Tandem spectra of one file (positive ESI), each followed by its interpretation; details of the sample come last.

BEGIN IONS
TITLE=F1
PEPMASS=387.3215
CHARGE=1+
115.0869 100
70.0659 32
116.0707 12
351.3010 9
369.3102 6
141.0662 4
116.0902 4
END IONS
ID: Tentative: 3-hydroxyhexadecanoyl ornithine (C21H42N2O4, [M+H]+), CCCCCCCCCCCCCC(O)CC(=O)NC(CCCN)C(=O)O, or a close isomer. The isomer (3-hydroxypentadecanoyl)lysine fits about as well. Observed at 142 s.

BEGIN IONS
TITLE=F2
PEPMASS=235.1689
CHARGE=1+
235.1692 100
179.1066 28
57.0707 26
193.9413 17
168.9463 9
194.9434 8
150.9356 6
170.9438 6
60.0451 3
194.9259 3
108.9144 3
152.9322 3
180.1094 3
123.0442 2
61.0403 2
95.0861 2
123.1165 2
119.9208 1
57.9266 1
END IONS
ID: Ion formula C15H23O2+; adduct and structure open. Observed at 154 s.
Structure candidates for C15H22O2 [M+H]+, most likely first: 25% Petasol, C=C(C)C1CC2(C)C(=CC1=O)CCC(O)C2C; 20% 3,5-Ditert-butyl-4-hydroxybenzaldehyde, CC(C)(C)c1cc(C=O)cc(C(C)(C)C)c1O; 8% 3,5-Di-tert-butylsalicylaldehyde, CC(C)(C)c1cc(C=O)c(O)c(C(C)(C)C)c1; 47% not listed

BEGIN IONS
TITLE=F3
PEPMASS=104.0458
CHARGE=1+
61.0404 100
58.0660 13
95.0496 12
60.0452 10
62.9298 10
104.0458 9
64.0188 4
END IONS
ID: Ion formula C2H6N3O2+; adduct and structure open. Observed at 155 s.

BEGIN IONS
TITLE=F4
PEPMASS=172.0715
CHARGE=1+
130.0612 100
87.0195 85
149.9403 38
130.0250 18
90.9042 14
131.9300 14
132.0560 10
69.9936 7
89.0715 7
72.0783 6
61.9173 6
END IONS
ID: C6H10N3O3+; most likely C6H9N3O3 as [M+H]+. No structure assigned. Observed at 164 s.

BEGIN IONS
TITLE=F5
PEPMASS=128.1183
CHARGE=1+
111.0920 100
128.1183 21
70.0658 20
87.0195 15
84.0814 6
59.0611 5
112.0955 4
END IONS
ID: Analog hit: 1-Methylhistamine | Cn1cnc(CCN)c1 | [M+H]+ | delta +2.0157 | +H2. That gives C6H13N3 ([M+H]+). The link is tentative. Observed at 200 s.

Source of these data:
MS platform: Q Exactive
Method: C18 RP UHPLC, Q Exactive, positive mode
Run type: blank
Data set: Lab Serum Samples 11122019
